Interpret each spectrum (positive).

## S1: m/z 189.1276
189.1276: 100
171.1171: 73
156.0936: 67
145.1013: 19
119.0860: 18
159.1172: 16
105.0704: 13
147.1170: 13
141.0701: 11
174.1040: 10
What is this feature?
Composition C13H17O+; not identified further. Estimated probability 1.00. Collision energy 27.5.
Assigned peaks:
  105.0704 = C8H9+ (C5H8O lost)
  119.0860 = C9H11+ (C4H6O lost)
  141.0701 = C11H9+ (C2H8O lost)
  145.1013 = C11H13+ (C2H4O lost)
  147.1170 = C11H15+ (C2H2O lost)
  156.0936 = C12H12+•
  159.1172 = C12H15+ (CH2O lost)
  171.1171 = C13H15+ (H2O lost)
  174.1040 = C12H14O+•
  189.1276 = C13H17O+ precursor

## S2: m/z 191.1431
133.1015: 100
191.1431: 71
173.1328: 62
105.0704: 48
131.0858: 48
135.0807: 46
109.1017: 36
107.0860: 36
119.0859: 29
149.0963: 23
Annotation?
Composition C13H19O+; not identified further. Estimated probability 1.00. Collision energy 27.5.
Assigned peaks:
  105.0704 = C8H9+ (C5H10O lost)
  107.0860 = C8H11+ (C5H8O lost)
  109.1017 = C8H13+ (C5H6O lost)
  119.0859 = C9H11+ (C4H8O lost)
  131.0858 = C10H11+ (C3H8O lost)
  133.1015 = C10H13+ (C3H6O lost)
  135.0807 = C9H11O+ (C4H8 lost)
  149.0963 = C10H13O+ (C3H6 lost)
  173.1328 = C13H17+ (H2O lost)
  191.1431 = C13H19O+ precursor
Chance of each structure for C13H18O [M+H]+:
  4-(2,6,6-trimethylcyclohex-2-en-1-ylidene)but-3-en-2-one, CC(=O)C=C=C1C(C)=CCCC1(C)C (0.25)
  4-(6,6-dimethyl-2-bicyclo[3.1.1]hept-2-enyl)but-3-en-2-one, CC(=O)C=CC1=CCC2CC1C2(C)C (0.07)
  6,10-dimethylundeca-3,5,7,9-tetraen-2-one, CC(=O)C=CC=C(C)C=CC=C(C)C (0.04)
  CC(=O)C=CC1=C(C)CC2C1C2(C)C (0.04)
  none of these (0.60)

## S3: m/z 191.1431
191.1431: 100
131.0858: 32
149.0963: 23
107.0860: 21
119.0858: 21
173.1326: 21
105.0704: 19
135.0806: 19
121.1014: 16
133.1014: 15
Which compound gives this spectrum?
Composition C13H19O+; not identified further. Estimated probability 1.00. Collision energy 27.5.
Assigned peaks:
  105.0704 = C8H9+ (C5H10O lost)
  107.0860 = C8H11+ (C5H8O lost)
  119.0858 = C9H11+ (C4H8O lost)
  121.1014 = C9H13+ (C4H6O lost)
  131.0858 = C10H11+ (C3H8O lost)
  133.1014 = C10H13+ (C3H6O lost)
  135.0806 = C9H11O+ (C4H8 lost)
  149.0963 = C10H13O+ (C3H6 lost)
  173.1326 = C13H17+ (H2O lost)
  191.1431 = C13H19O+ precursor

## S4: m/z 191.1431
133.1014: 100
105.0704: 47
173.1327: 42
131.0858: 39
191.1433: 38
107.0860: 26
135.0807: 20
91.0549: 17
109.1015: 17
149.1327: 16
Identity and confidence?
Composition C13H19O+; not identified further. Estimated probability 1.00. Collision energy 27.5.
Assigned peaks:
  91.0549 = C7H7+
  105.0704 = C8H9+ (C5H10O lost)
  107.0860 = C8H11+ (C5H8O lost)
  109.1015 = C8H13+ (C5H6O lost)
  131.0858 = C10H11+ (C3H8O lost)
  133.1014 = C10H13+ (C3H6O lost)
  135.0807 = C9H11O+ (C4H8 lost)
  149.1327 = C11H17+ (C2H2O lost)
  173.1327 = C13H17+ (H2O lost)
  191.1433 = C13H19O+ precursor

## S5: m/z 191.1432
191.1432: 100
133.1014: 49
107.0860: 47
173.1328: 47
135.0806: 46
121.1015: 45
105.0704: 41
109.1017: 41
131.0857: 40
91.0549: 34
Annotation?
Composition C13H19O+; not identified further. Estimated probability 1.00. Collision energy 27.5.
Assigned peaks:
  91.0549 = C7H7+
  105.0704 = C8H9+ (C5H10O lost)
  107.0860 = C8H11+ (C5H8O lost)
  109.1017 = C8H13+ (C5H6O lost)
  121.1015 = C9H13+ (C4H6O lost)
  131.0857 = C10H11+ (C3H8O lost)
  133.1014 = C10H13+ (C3H6O lost)
  135.0806 = C9H11O+ (C4H8 lost)
  173.1328 = C13H17+ (H2O lost)
  191.1432 = C13H19O+ precursor

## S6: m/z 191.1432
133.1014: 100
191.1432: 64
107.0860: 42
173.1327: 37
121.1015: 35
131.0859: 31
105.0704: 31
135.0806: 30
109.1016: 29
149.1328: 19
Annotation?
Composition C13H19O+; not identified further. Estimated probability 1.00. Collision energy 27.5.
Assigned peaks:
  105.0704 = C8H9+ (C5H10O lost)
  107.0860 = C8H11+ (C5H8O lost)
  109.1016 = C8H13+ (C5H6O lost)
  121.1015 = C9H13+ (C4H6O lost)
  131.0859 = C10H11+ (C3H8O lost)
  133.1014 = C10H13+ (C3H6O lost)
  135.0806 = C9H11O+ (C4H8 lost)
  149.1328 = C11H17+ (C2H2O lost)
  173.1327 = C13H17+ (H2O lost)
  191.1432 = C13H19O+ precursor

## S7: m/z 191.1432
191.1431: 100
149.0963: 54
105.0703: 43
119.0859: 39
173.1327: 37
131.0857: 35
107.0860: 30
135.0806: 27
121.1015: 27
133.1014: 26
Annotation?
Composition C13H19O+; not identified further. Estimated probability 1.00. Collision energy 27.5.
Assigned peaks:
  105.0703 = C8H9+ (C5H10O lost)
  107.0860 = C8H11+ (C5H8O lost)
  119.0859 = C9H11+ (C4H8O lost)
  121.1015 = C9H13+ (C4H6O lost)
  131.0857 = C10H11+ (C3H8O lost)
  133.1014 = C10H13+ (C3H6O lost)
  135.0806 = C9H11O+ (C4H8 lost)
  149.0963 = C10H13O+ (C3H6 lost)
  173.1327 = C13H17+ (H2O lost)
  191.1431 = C13H19O+ precursor

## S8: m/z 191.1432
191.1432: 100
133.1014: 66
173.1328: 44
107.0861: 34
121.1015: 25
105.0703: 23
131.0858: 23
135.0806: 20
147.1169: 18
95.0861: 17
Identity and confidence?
Composition C13H19O+; not identified further. Estimated probability 1.00. Collision energy 27.5.
Assigned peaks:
  95.0861 = C7H11+ (C6H8O lost)
  105.0703 = C8H9+ (C5H10O lost)
  107.0861 = C8H11+ (C5H8O lost)
  121.1015 = C9H13+ (C4H6O lost)
  131.0858 = C10H11+ (C3H8O lost)
  133.1014 = C10H13+ (C3H6O lost)
  135.0806 = C9H11O+ (C4H8 lost)
  147.1169 = C11H15+ (C2H4O lost)
  173.1328 = C13H17+ (H2O lost)
  191.1432 = C13H19O+ precursor

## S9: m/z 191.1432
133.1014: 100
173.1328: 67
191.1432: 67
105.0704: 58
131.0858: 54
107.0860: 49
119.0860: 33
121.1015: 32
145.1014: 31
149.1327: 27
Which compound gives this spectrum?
Composition C13H19O+; not identified further. Estimated probability 1.00. Collision energy 27.5.
Assigned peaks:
  105.0704 = C8H9+ (C5H10O lost)
  107.0860 = C8H11+ (C5H8O lost)
  119.0860 = C9H11+ (C4H8O lost)
  121.1015 = C9H13+ (C4H6O lost)
  131.0858 = C10H11+ (C3H8O lost)
  133.1014 = C10H13+ (C3H6O lost)
  145.1014 = C11H13+ (C2H6O lost)
  149.1327 = C11H17+ (C2H2O lost)
  173.1328 = C13H17+ (H2O lost)
  191.1432 = C13H19O+ precursor
Chance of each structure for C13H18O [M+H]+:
  4-(2,6,6-trimethylcyclohex-2-en-1-ylidene)but-3-en-2-one, CC(=O)C=C=C1C(C)=CCCC1(C)C (0.25)
  4-(6,6-dimethyl-2-bicyclo[3.1.1]hept-2-enyl)but-3-en-2-one, CC(=O)C=CC1=CCC2CC1C2(C)C (0.07)
  6,10-dimethylundeca-3,5,7,9-tetraen-2-one, CC(=O)C=CC=C(C)C=CC=C(C)C (0.04)
  CC(=O)C=CC1=C(C)CC2C1C2(C)C (0.04)
  none of these (0.60)

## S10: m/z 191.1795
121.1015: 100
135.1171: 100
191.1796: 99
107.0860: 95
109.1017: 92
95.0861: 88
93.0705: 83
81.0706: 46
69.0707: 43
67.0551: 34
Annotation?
Composition C14H23+; not identified further. Estimated probability 1.00. Collision energy 27.5.
Assigned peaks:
  67.0551 = C5H7+
  69.0707 = C5H9+
  81.0706 = C6H9+
  93.0705 = C7H9+ (C7H14 lost)
  95.0861 = C7H11+ (C7H12 lost)
  107.0860 = C8H11+ (C6H12 lost)
  109.1017 = C8H13+ (C6H10 lost)
  121.1015 = C9H13+ (C5H10 lost)
  135.1171 = C10H15+ (C4H8 lost)
  191.1796 = C14H23+ precursor

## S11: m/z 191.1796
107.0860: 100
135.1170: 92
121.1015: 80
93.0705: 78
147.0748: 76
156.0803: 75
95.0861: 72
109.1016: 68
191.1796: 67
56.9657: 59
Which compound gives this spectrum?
Composition C14H23+; not identified further. Estimated probability 0.99. Collision energy 27.5.
Assigned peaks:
  93.0705 = C7H9+ (C7H14 lost)
  95.0861 = C7H11+ (C7H12 lost)
  107.0860 = C8H11+ (C6H12 lost)
  109.1016 = C8H13+ (C6H10 lost)
  121.1015 = C9H13+ (C5H10 lost)
  135.1170 = C10H15+ (C4H8 lost)
  191.1796 = C14H23+ precursor

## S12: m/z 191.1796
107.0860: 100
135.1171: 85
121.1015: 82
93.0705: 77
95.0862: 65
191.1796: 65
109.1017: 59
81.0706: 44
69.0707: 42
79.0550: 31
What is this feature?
Composition C14H23+; not identified further. Estimated probability 1.00. Collision energy 27.5.
Assigned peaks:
  69.0707 = C5H9+
  79.0550 = C6H7+
  81.0706 = C6H9+
  93.0705 = C7H9+ (C7H14 lost)
  95.0862 = C7H11+ (C7H12 lost)
  107.0860 = C8H11+ (C6H12 lost)
  109.1017 = C8H13+ (C6H10 lost)
  121.1015 = C9H13+ (C5H10 lost)
  135.1171 = C10H15+ (C4H8 lost)
  191.1796 = C14H23+ precursor

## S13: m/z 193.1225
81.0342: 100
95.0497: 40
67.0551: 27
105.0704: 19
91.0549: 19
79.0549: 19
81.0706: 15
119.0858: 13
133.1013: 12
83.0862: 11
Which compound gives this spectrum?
Composition C12H17O2+; not identified further. Estimated probability 1.00. Collision energy 27.5.
Assigned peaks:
  67.0551 = C5H7+
  79.0549 = C6H7+
  81.0342 = C5H5O+
  81.0706 = C6H9+
  83.0862 = C6H11+
  91.0549 = C7H7+
  95.0497 = C6H7O+ (C6H10O lost)
  105.0704 = C8H9+ (C4H8O2 lost)
  119.0858 = C9H11+ (C3H6O2 lost)
  133.1013 = C10H13+ (C2H4O2 lost)

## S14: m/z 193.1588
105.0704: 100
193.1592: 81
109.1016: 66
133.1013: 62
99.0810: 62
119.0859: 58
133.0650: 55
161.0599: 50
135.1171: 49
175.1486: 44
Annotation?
Composition C13H21O+; not identified further. Estimated probability 1.00. Collision energy 27.5.
Assigned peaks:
  99.0810 = C6H11O+ (C7H10 lost)
  105.0704 = C8H9+ (C5H12O lost)
  109.1016 = C8H13+ (C5H8O lost)
  119.0859 = C9H11+ (C4H10O lost)
  133.1013 = C10H13+ (C3H8O lost)
  135.1171 = C10H15+ (C3H6O lost)
  175.1486 = C13H19+ (H2O lost)
  193.1592 = C13H21O+ precursor

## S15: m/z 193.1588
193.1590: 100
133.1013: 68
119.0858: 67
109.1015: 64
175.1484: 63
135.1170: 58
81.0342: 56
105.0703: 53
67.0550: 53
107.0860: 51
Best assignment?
Composition C13H21O+; not identified further. Estimated probability 1.00. Collision energy 27.5.
Assigned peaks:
  67.0550 = C5H7+
  81.0342 = C5H5O+
  105.0703 = C8H9+ (C5H12O lost)
  107.0860 = C8H11+ (C5H10O lost)
  109.1015 = C8H13+ (C5H8O lost)
  119.0858 = C9H11+ (C4H10O lost)
  133.1013 = C10H13+ (C3H8O lost)
  135.1170 = C10H15+ (C3H6O lost)
  175.1484 = C13H19+ (H2O lost)
  193.1590 = C13H21O+ precursor
Chance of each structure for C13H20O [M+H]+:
  Ionone, CC(=O)C=CC1C(C)=CCCC1(C)C (0.12)
  none of these (0.88)

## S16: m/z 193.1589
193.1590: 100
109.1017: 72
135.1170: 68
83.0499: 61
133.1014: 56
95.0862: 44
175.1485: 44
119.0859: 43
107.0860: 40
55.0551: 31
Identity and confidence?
Composition C13H21O+; not identified further. Estimated probability 1.00. Collision energy 27.5.
Assigned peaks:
  55.0551 = C4H7+
  83.0499 = C5H7O+
  95.0862 = C7H11+ (C6H10O lost)
  107.0860 = C8H11+ (C5H10O lost)
  109.1017 = C8H13+ (C5H8O lost)
  119.0859 = C9H11+ (C4H10O lost)
  133.1014 = C10H13+ (C3H8O lost)
  135.1170 = C10H15+ (C3H6O lost)
  175.1485 = C13H19+ (H2O lost)
  193.1590 = C13H21O+ precursor
Chance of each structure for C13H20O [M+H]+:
  Ionone, CC(=O)C=CC1C(C)=CCCC1(C)C (0.12)
  none of these (0.88)

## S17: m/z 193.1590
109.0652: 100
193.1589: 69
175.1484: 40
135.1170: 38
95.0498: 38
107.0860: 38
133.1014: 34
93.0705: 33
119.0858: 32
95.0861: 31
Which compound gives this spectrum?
Composition C13H21O+; not identified further. Estimated probability 1.00. Collision energy 27.5.
Assigned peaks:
  93.0705 = C7H9+
  95.0498 = C6H7O+ (C7H14 lost)
  95.0861 = C7H11+ (C6H10O lost)
  107.0860 = C8H11+ (C5H10O lost)
  109.0652 = C7H9O+ (C6H12 lost)
  119.0858 = C9H11+ (C4H10O lost)
  133.1014 = C10H13+ (C3H8O lost)
  135.1170 = C10H15+ (C3H6O lost)
  175.1484 = C13H19+ (H2O lost)
  193.1589 = C13H21O+ precursor
Chance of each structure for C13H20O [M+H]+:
  Ionone, CC(=O)C=CC1C(C)=CCCC1(C)C (0.39)
  pseudoionone, CC(=O)C=CC=C(C)CCC=C(C)C (0.10)
  7-methyl-4-propan-2-yl-1,3,3a,4,5,7a-hexahydroinden-2-one, CC1=CCC(C(C)C)C2CC(=O)CC12 (0.04)
  none of these (0.47)

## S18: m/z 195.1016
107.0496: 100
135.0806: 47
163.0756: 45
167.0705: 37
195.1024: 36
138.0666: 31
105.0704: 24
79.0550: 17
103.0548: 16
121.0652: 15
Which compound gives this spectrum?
Composition C11H15O3+; not identified further. Estimated probability 1.00. Collision energy 27.5.
Assigned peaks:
  79.0550 = C6H7+
  103.0548 = C8H7+ (C3H8O3 lost)
  105.0704 = C8H9+ (C3H6O3 lost)
  107.0496 = C7H7O+ (C4H8O2 lost)
  121.0652 = C8H9O+ (C3H6O2 lost)
  135.0806 = C9H11O+ (C2H4O2 lost)
  163.0756 = C10H11O2+ (CH4O lost)
  167.0705 = C9H11O3+ (C2H4 lost)
  195.1024 = C11H15O3+ precursor

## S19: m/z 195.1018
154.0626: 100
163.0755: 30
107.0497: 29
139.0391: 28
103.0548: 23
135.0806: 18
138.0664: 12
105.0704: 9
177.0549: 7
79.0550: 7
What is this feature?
C11H15O3+; most likely C11H14O3 as [M+H]+. No structure assigned. Estimated probability 0.96. Collision energy 27.5.
Assigned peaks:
  79.0550 = C6H7+
  103.0548 = C8H7+ (C3H8O3 lost)
  105.0704 = C8H9+ (C3H6O3 lost)
  107.0497 = C7H7O+ (C4H8O2 lost)
  135.0806 = C9H11O+ (C2H4O2 lost)
  139.0391 = C7H7O3+ (C4H8 lost)
  154.0626 = C8H10O3+•
  163.0755 = C10H11O2+ (CH4O lost)
Chance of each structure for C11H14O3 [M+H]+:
  Methoxyeugenol, C=CCc1cc(OC)c(O)c(OC)c1 (0.49)
  none of these (0.51)

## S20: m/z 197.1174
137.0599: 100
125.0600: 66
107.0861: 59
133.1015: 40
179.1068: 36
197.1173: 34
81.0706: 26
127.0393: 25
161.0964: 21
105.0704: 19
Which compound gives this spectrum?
C11H17O3+; most likely C11H16O3 as [M+H]+. No structure assigned. Estimated probability 0.79. Collision energy 27.5.
Assigned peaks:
  81.0706 = C6H9+
  105.0704 = C8H9+ (C3H8O3 lost)
  107.0861 = C8H11+ (C3H6O3 lost)
  125.0600 = C7H9O2+ (C4H8O lost)
  127.0393 = C6H7O3+ (C5H10 lost)
  133.1015 = C10H13+ (CH2O2 + H2O lost)
  137.0599 = C8H9O2+ (C3H8O lost)
  161.0964 = C11H13O+ (2 H2O lost)
  179.1068 = C11H15O2+ (H2O lost)
  197.1173 = C11H17O3+ precursor

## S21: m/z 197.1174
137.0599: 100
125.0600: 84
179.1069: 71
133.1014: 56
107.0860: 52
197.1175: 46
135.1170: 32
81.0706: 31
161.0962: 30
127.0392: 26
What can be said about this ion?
C11H17O3+; most likely C11H16O3 as [M+H]+. No structure assigned. Estimated probability 0.79. Collision energy 27.5.
Assigned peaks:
  81.0706 = C6H9+
  107.0860 = C8H11+ (C3H6O3 lost)
  125.0600 = C7H9O2+ (C4H8O lost)
  127.0392 = C6H7O3+ (C5H10 lost)
  133.1014 = C10H13+ (CH2O2 + H2O lost)
  135.1170 = C10H15+ (CH2O3 lost)
  137.0599 = C8H9O2+ (C3H8O lost)
  161.0962 = C11H13O+ (2 H2O lost)
  179.1069 = C11H15O2+ (H2O lost)
  197.1175 = C11H17O3+ precursor

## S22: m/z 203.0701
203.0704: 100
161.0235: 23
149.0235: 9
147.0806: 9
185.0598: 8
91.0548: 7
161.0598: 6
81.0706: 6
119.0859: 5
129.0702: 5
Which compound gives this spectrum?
Composition C12H11O3+; not identified further. Estimated probability 1.00. Collision energy 27.5.
Assigned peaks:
  91.0548 = C7H7+
  119.0859 = C9H11+ (C3O3 lost)
  129.0702 = C10H9+ (C2H2O3 lost)
  147.0806 = C10H11O+ (C2O2 lost)
  149.0235 = C8H5O3+ (C4H6 lost)
  161.0235 = C9H5O3+ (C3H6 lost)
  161.0598 = C10H9O2+ (C2H2O lost)
  185.0598 = C12H9O2+ (H2O lost)
  203.0704 = C12H11O3+ precursor

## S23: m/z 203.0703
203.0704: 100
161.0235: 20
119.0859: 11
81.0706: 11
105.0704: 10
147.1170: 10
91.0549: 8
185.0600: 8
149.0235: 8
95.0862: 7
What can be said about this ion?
Composition C12H11O3+; not identified further. Estimated probability 1.00. Collision energy 27.5.
Assigned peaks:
  91.0549 = C7H7+
  105.0704 = C8H9+ (C4H2O3 lost)
  119.0859 = C9H11+ (C3O3 lost)
  149.0235 = C8H5O3+ (C4H6 lost)
  161.0235 = C9H5O3+ (C3H6 lost)
  185.0600 = C12H9O2+ (H2O lost)
  203.0704 = C12H11O3+ precursor

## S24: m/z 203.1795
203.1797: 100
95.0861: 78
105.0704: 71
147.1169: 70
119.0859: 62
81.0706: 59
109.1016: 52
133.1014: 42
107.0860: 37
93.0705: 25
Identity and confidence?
Composition C15H23+; not identified further. Estimated probability 1.00. Collision energy 27.5.
Assigned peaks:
  81.0706 = C6H9+
  93.0705 = C7H9+
  95.0861 = C7H11+
  105.0704 = C8H9+ (C7H14 lost)
  107.0860 = C8H11+ (C7H12 lost)
  109.1016 = C8H13+ (C7H10 lost)
  119.0859 = C9H11+ (C6H12 lost)
  133.1014 = C10H13+ (C5H10 lost)
  147.1169 = C11H15+ (C4H8 lost)
  203.1797 = C15H23+ precursor

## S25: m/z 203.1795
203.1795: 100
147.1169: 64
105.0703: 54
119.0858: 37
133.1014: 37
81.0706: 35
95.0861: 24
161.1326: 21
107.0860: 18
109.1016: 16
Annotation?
Composition C15H23+; not identified further. Estimated probability 1.00. Collision energy 27.5.
Assigned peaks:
  81.0706 = C6H9+
  95.0861 = C7H11+
  105.0703 = C8H9+ (C7H14 lost)
  107.0860 = C8H11+ (C7H12 lost)
  109.1016 = C8H13+ (C7H10 lost)
  119.0858 = C9H11+ (C6H12 lost)
  133.1014 = C10H13+ (C5H10 lost)
  147.1169 = C11H15+ (C4H8 lost)
  161.1326 = C12H17+ (C3H6 lost)
  203.1795 = C15H23+ precursor

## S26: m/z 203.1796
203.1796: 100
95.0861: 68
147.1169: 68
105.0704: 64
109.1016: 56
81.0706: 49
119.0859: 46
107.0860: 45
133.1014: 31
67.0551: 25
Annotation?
Composition C15H23+; not identified further. Estimated probability 1.00. Collision energy 27.5.
Assigned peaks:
  67.0551 = C5H7+
  81.0706 = C6H9+
  95.0861 = C7H11+
  105.0704 = C8H9+ (C7H14 lost)
  107.0860 = C8H11+ (C7H12 lost)
  109.1016 = C8H13+ (C7H10 lost)
  119.0859 = C9H11+ (C6H12 lost)
  133.1014 = C10H13+ (C5H10 lost)
  147.1169 = C11H15+ (C4H8 lost)
  203.1796 = C15H23+ precursor

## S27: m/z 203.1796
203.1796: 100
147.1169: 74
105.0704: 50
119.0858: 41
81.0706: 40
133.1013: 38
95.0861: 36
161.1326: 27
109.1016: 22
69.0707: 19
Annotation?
Composition C15H23+; not identified further. Estimated probability 1.00. Collision energy 27.5.
Assigned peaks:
  69.0707 = C5H9+
  81.0706 = C6H9+
  95.0861 = C7H11+
  105.0704 = C8H9+ (C7H14 lost)
  109.1016 = C8H13+ (C7H10 lost)
  119.0858 = C9H11+ (C6H12 lost)
  133.1013 = C10H13+ (C5H10 lost)
  147.1169 = C11H15+ (C4H8 lost)
  161.1326 = C12H17+ (C3H6 lost)
  203.1796 = C15H23+ precursor

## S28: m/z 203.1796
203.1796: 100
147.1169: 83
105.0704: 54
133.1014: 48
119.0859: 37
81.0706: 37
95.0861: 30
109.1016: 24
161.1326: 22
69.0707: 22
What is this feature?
Composition C15H23+; not identified further. Estimated probability 1.00. Collision energy 27.5.
Assigned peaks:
  69.0707 = C5H9+
  81.0706 = C6H9+
  95.0861 = C7H11+
  105.0704 = C8H9+ (C7H14 lost)
  109.1016 = C8H13+ (C7H10 lost)
  119.0859 = C9H11+ (C6H12 lost)
  133.1014 = C10H13+ (C5H10 lost)
  147.1169 = C11H15+ (C4H8 lost)
  161.1326 = C12H17+ (C3H6 lost)
  203.1796 = C15H23+ precursor

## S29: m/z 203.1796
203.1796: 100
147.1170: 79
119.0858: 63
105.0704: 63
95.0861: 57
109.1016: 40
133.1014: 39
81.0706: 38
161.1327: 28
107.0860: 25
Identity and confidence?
Composition C15H23+; not identified further. Estimated probability 1.00. Collision energy 27.5.
Assigned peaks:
  81.0706 = C6H9+
  95.0861 = C7H11+
  105.0704 = C8H9+ (C7H14 lost)
  107.0860 = C8H11+ (C7H12 lost)
  109.1016 = C8H13+ (C7H10 lost)
  119.0858 = C9H11+ (C6H12 lost)
  133.1014 = C10H13+ (C5H10 lost)
  147.1170 = C11H15+ (C4H8 lost)
  161.1327 = C12H17+ (C3H6 lost)
  203.1796 = C15H23+ precursor

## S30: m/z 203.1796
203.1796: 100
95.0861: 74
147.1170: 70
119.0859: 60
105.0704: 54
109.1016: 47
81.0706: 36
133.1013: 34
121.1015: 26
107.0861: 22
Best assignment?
Composition C15H23+; not identified further. Estimated probability 1.00. Collision energy 27.5.
Assigned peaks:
  81.0706 = C6H9+
  95.0861 = C7H11+
  105.0704 = C8H9+ (C7H14 lost)
  107.0861 = C8H11+ (C7H12 lost)
  109.1016 = C8H13+ (C7H10 lost)
  119.0859 = C9H11+ (C6H12 lost)
  121.1015 = C9H13+ (C6H10 lost)
  133.1013 = C10H13+ (C5H10 lost)
  147.1170 = C11H15+ (C4H8 lost)
  203.1796 = C15H23+ precursor

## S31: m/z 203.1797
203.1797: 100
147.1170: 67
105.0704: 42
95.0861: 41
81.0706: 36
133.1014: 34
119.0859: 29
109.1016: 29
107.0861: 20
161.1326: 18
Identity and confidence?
Composition C15H23+; not identified further. Estimated probability 1.00. Collision energy 27.5.
Assigned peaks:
  81.0706 = C6H9+
  95.0861 = C7H11+
  105.0704 = C8H9+ (C7H14 lost)
  107.0861 = C8H11+ (C7H12 lost)
  109.1016 = C8H13+ (C7H10 lost)
  119.0859 = C9H11+ (C6H12 lost)
  133.1014 = C10H13+ (C5H10 lost)
  147.1170 = C11H15+ (C4H8 lost)
  161.1326 = C12H17+ (C3H6 lost)
  203.1797 = C15H23+ precursor

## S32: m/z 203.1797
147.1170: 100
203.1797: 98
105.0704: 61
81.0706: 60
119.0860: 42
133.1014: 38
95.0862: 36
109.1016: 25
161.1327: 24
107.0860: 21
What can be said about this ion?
Composition C15H23+; not identified further. Estimated probability 1.00. Collision energy 27.5.
Assigned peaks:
  81.0706 = C6H9+
  95.0862 = C7H11+
  105.0704 = C8H9+ (C7H14 lost)
  107.0860 = C8H11+ (C7H12 lost)
  109.1016 = C8H13+ (C7H10 lost)
  119.0860 = C9H11+ (C6H12 lost)
  133.1014 = C10H13+ (C5H10 lost)
  147.1170 = C11H15+ (C4H8 lost)
  161.1327 = C12H17+ (C3H6 lost)
  203.1797 = C15H23+ precursor

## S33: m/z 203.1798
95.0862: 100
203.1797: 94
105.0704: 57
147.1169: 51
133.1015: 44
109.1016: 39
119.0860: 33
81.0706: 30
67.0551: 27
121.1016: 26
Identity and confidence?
Composition C15H23+; not identified further. Estimated probability 1.00. Collision energy 27.5.
Assigned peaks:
  67.0551 = C5H7+
  81.0706 = C6H9+
  95.0862 = C7H11+
  105.0704 = C8H9+ (C7H14 lost)
  109.1016 = C8H13+ (C7H10 lost)
  119.0860 = C9H11+ (C6H12 lost)
  121.1016 = C9H13+ (C6H10 lost)
  133.1015 = C10H13+ (C5H10 lost)
  147.1169 = C11H15+ (C4H8 lost)
  203.1797 = C15H23+ precursor

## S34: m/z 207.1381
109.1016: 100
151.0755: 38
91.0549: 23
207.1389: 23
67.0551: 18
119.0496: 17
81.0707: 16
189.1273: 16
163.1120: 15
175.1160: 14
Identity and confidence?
Composition C13H19O2+; not identified further. Estimated probability 0.99. Collision energy 27.5.
Assigned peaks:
  67.0551 = C5H7+
  81.0707 = C6H9+
  91.0549 = C7H7+
  109.1016 = C8H13+ (C5H6O2 lost)
  119.0496 = C8H7O+ (C5H12O lost)
  151.0755 = C9H11O2+ (C4H8 lost)
  163.1120 = C11H15O+ (C2H4O lost)
  189.1273 = C13H17O+ (H2O lost)
  207.1389 = C13H19O2+ precursor

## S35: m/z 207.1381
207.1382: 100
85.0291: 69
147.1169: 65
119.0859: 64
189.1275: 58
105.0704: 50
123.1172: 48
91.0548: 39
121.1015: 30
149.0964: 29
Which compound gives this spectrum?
Composition C13H19O2+; not identified further. Estimated probability 1.00. Collision energy 27.5.
Assigned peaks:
  85.0291 = C4H5O2+
  91.0548 = C7H7+
  105.0704 = C8H9+
  119.0859 = C9H11+ (C4H8O2 lost)
  121.1015 = C9H13+ (C4H6O2 lost)
  123.1172 = C9H15+ (C4H4O2 lost)
  147.1169 = C11H15+ (C2H4O2 lost)
  149.0964 = C10H13O+ (C3H6O lost)
  189.1275 = C13H17O+ (H2O lost)
  207.1382 = C13H19O2+ precursor

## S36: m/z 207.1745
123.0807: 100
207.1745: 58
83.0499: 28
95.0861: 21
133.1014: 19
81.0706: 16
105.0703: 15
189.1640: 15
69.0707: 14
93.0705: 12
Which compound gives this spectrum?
Composition C14H23O+; not identified further. Estimated probability 1.00. Collision energy 27.5.
Assigned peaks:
  69.0707 = C5H9+
  81.0706 = C6H9+
  83.0499 = C5H7O+
  93.0705 = C7H9+
  95.0861 = C7H11+
  105.0703 = C8H9+
  123.0807 = C8H11O+ (C6H12 lost)
  133.1014 = C10H13+ (C4H10O lost)
  189.1640 = C14H21+ (H2O lost)
  207.1745 = C14H23O+ precursor

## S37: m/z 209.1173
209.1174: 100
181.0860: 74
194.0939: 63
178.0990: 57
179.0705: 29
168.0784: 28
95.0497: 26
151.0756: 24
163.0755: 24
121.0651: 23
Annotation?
Composition C12H17O3+; not identified further. Estimated probability 1.00. Collision energy 27.5.
Assigned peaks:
  95.0497 = C6H7O+
  121.0651 = C8H9O+ (C4H8O2 lost)
  151.0756 = C9H11O2+ (C3H6O lost)
  163.0755 = C10H11O2+ (C2H6O lost)
  168.0784 = C9H12O3+•
  178.0990 = C11H14O2+•
  179.0705 = C10H11O3+ (C2H6 lost)
  181.0860 = C10H13O3+ (C2H4 lost)
  194.0939 = C11H14O3+•
  209.1174 = C12H17O3+ precursor
Chance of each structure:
  alpha-Asarone, CC=Cc1cc(OC)c(OC)cc1OC as [M+H]+ (0.10)
  Isoelemicin, CC=Cc1cc(OC)c(OC)c(OC)c1 as [M+H]+ (0.10)
  1-(3,4,5-trimethoxyphenyl)propan-2-ol, COc1cc(CC(C)O)cc(OC)c1OC as [M+H-H2O]+ (in silico) (0.03)
  none of these (0.77)

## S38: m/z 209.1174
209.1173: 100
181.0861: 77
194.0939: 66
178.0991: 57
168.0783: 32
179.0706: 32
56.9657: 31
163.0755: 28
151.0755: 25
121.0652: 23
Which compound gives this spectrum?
Composition C12H17O3+; not identified further. Estimated probability 1.00. Collision energy 27.5.
Assigned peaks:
  121.0652 = C8H9O+ (C4H8O2 lost)
  151.0755 = C9H11O2+ (C3H6O lost)
  163.0755 = C10H11O2+ (C2H6O lost)
  168.0783 = C9H12O3+•
  178.0991 = C11H14O2+•
  179.0706 = C10H11O3+ (C2H6 lost)
  181.0861 = C10H13O3+ (C2H4 lost)
  194.0939 = C11H14O3+•
  209.1173 = C12H17O3+ precursor
Chance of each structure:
  alpha-Asarone, CC=Cc1cc(OC)c(OC)cc1OC as [M+H]+ (0.10)
  Isoelemicin, CC=Cc1cc(OC)c(OC)c(OC)c1 as [M+H]+ (0.10)
  1-(3,4,5-trimethoxyphenyl)propan-2-ol, COc1cc(CC(C)O)cc(OC)c1OC as [M+H-H2O]+ (in silico) (0.03)
  none of these (0.77)

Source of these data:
Source given for the study: Amorpha fruticosa
MS platform: Q Exactive
Title: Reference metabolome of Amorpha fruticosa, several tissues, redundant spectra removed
